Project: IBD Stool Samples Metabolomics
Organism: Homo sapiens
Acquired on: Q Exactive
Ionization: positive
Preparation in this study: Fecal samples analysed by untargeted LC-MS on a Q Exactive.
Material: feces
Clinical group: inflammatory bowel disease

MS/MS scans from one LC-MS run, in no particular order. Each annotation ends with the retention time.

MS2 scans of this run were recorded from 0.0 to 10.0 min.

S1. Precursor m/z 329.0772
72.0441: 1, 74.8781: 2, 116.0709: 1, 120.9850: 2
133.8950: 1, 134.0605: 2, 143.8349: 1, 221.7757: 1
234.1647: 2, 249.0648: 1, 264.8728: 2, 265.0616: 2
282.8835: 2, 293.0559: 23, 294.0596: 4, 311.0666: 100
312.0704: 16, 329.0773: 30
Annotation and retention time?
Ion C16H13N2O6+, likely [M+H]+ of C16H12N2O6; structure open. Eluted at 78 s.
Ranked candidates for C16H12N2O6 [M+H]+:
  Actinocin, Cc1c2oc3c(C)ccc(C(=O)O)c3nc-2c(C(=O)O)c(N)c1=O: 0.16
  O=C(O)c1cccc(N=CC=Nc2cccc(C(=O)O)c2O)c1O: 0.10
  O=C(O)c1cc(N=CC=Nc2ccc(O)c(C(=O)O)c2)ccc1O: 0.05
  O=C(O)c1ccc(N=CC=Nc2ccc(C(=O)O)c(O)c2)cc1O: 0.04
  something else: 0.65
Annotated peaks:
  293.0559 = C16H9N2O4+
  311.0666 = C16H11N2O5+
  329.0773 = C16H13N2O6+ (precursor)

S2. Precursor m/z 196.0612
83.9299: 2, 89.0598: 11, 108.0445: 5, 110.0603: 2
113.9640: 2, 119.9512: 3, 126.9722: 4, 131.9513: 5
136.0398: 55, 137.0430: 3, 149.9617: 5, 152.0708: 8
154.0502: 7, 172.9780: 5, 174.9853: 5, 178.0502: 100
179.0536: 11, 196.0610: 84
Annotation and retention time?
Level 3: C9H9NO4 | [M+H]+ | N-Acetyl Mesalazine or isomer | CC(=O)Nc1ccc(O)c(C(=O)O)c1. Belongs to Benzene and substituted derivatives. Eluted at 106 s.
Annotated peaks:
  108.0445 = C6H6NO+
  136.0398 = C7H6NO2+
  152.0708 = C8H10NO2+
  154.0502 = C7H8NO3+
  178.0502 = C9H8NO3+
  196.0610 = C9H10NO4+ (precursor)

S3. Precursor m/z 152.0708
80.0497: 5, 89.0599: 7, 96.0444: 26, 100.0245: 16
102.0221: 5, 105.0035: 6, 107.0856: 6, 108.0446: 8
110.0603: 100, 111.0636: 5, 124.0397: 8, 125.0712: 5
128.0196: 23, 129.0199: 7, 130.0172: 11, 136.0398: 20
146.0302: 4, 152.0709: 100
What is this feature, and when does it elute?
Ion C8H10NO2+, likely [M+H]+ of C8H9NO2; structure open. Eluted at 113 s.
Ranked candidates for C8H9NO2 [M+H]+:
  3-Acetamidophenol, CC(=O)Nc1cccc(O)c1: 0.10
  Acetaminophen, CC(=O)Nc1ccc(O)cc1: 0.06
  something else: 0.84
Annotated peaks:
  80.0497 = C5H6N+
  96.0444 = C5H6NO+
  108.0446 = C6H6NO+
  110.0603 = C6H8NO+
  124.0397 = C6H6NO2+
  136.0398 = C7H6NO2+
  152.0709 = C8H10NO2+ (precursor)

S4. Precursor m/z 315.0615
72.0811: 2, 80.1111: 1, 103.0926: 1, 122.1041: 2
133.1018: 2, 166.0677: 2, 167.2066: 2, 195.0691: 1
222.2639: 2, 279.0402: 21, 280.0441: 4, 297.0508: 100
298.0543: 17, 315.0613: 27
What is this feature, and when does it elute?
Ion C15H11N2O6+, likely [M+H]+ of C15H10N2O6; structure open. Eluted at 107 s.
Annotated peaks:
  297.0508 = C15H9N2O5+
  315.0613 = C15H11N2O6+ (precursor)

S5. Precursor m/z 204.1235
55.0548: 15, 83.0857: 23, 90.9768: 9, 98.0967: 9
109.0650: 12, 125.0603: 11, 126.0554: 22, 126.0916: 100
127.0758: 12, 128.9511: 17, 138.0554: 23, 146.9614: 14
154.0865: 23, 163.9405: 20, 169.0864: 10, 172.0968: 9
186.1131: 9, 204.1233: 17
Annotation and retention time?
Composition C9H18NO4+; not identified further. Eluted at 109 s.
Annotated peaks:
  55.0548 = C4H7+
  83.0857 = C6H11+
  98.0967 = C6H12N+
  109.0650 = C7H9O+
  125.0603 = C7H9O2+
  126.0554 = C6H8NO2+
  126.0916 = C7H12NO+
  127.0758 = C7H11O2+
  138.0554 = C7H8NO2+
  154.0865 = C8H12NO2+
  169.0864 = C9H13O3+
  172.0968 = C8H14NO3+
  186.1131 = C9H16NO3+
  204.1233 = C9H18NO4+ (precursor)

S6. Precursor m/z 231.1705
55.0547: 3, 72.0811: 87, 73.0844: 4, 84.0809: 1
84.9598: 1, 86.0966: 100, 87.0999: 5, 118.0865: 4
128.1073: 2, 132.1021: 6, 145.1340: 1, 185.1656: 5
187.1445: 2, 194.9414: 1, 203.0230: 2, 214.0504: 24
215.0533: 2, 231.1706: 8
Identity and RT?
Tentative: ValylIsoleucine (C11H22N2O3, [M+H]+), CCC(C)C(NC(=O)C(N)C(C)C)C(=O)O, or a close isomer. Ambiguous: Leucylvaline (CC(C)CC(N)C(=O)NC(C(=O)O)C(C)C) fits too. (Carboxylic acids and derivatives). Eluted at 48 s.
Annotated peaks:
  55.0547 = C4H7+
  72.0811 = C4H10N+
  84.0809 = C5H10N+
  86.0966 = C5H12N+
  132.1021 = C6H14NO2+
  185.1656 = C10H21N2O+
  231.1706 = C11H23N2O3+ (precursor)

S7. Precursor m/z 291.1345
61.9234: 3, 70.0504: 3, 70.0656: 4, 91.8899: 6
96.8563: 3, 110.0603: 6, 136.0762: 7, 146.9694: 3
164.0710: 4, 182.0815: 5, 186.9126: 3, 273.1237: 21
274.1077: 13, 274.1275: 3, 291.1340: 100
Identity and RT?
Ion C15H19N2O4+, likely [M+H]+ of C15H18N2O4; structure open. Eluted at 61 s.
Annotated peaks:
  70.0656 = C4H8N+
  110.0603 = C6H8NO+
  136.0762 = C8H10NO+
  164.0710 = C9H10NO2+
  182.0815 = C9H12NO3+
  273.1237 = C15H17N2O3+
  274.1077 = C15H16NO4+
  291.1340 = C15H19N2O4+ (precursor)

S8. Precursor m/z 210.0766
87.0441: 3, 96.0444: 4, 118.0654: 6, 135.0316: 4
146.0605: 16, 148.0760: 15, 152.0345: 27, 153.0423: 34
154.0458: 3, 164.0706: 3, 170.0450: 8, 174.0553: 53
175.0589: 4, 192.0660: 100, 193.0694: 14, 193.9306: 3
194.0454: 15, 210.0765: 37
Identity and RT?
Ion C10H12NO4+, likely [M+H]+ of C10H11NO4; structure open. Eluted at 56 s.
Ranked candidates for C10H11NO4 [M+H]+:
  CC(=O)CNc1cc(C(=O)O)ccc1O: 0.24
  something else: 0.76
Annotated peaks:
  96.0444 = C5H6NO+
  118.0654 = C8H8N+
  146.0605 = C9H8NO+
  148.0760 = C9H10NO+
  152.0345 = C7H6NO3+
  153.0423 = C7H7NO3+•
  170.0450 = C7H8NO4+
  174.0553 = C10H8NO2+
  192.0660 = C10H10NO3+
  194.0454 = C9H8NO4+
  210.0765 = C10H12NO4+ (precursor)

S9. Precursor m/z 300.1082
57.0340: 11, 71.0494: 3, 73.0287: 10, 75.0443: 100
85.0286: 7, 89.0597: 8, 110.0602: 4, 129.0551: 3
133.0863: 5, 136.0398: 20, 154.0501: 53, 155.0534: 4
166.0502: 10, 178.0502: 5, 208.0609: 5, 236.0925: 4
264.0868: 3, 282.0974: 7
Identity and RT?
Ion C13H18NO7+, likely [M+H]+ of C13H17NO7; structure open. Eluted at 66 s.
Annotated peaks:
  57.0340 = C3H5O+
  73.0287 = C3H5O2+
  75.0443 = C3H7O2+
  85.0286 = C4H5O2+
  89.0597 = C4H9O2+
  133.0863 = C6H13O3+
  136.0398 = C7H6NO2+
  154.0501 = C7H8NO3+
  166.0502 = C8H8NO3+
  178.0502 = C9H8NO3+
  208.0609 = C10H10NO4+
  282.0974 = C13H16NO6+

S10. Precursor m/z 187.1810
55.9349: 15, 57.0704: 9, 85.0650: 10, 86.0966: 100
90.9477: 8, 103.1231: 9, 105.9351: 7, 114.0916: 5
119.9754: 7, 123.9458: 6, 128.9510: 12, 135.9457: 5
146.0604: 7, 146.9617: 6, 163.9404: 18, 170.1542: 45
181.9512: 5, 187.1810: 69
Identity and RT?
Ion C10H23N2O+, likely [M+H]+ of C10H22N2O; structure open. Likely class: Carboximidic acids and derivatives. Eluted at 57 s.
Annotated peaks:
  57.0704 = C4H9+
  85.0650 = C5H9O+
  86.0966 = C5H12N+
  103.1231 = C5H15N2+
  114.0916 = C6H12NO+
  170.1542 = C10H20NO+
  187.1810 = C10H23N2O+ (precursor)

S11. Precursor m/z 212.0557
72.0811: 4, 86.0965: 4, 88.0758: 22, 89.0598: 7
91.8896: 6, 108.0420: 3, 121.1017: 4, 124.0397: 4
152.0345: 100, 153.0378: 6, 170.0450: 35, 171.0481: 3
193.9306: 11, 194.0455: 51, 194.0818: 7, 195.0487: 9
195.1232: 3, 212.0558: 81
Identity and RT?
Ion C9H10NO5+, likely [M+H]+ of C9H9NO5; structure open. Likely class: Benzene and substituted derivatives. Eluted at 51 s.
Annotated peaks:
  124.0397 = C6H6NO2+
  152.0345 = C7H6NO3+
  170.0450 = C7H8NO4+
  194.0455 = C9H8NO4+
  212.0558 = C9H10NO5+ (precursor)
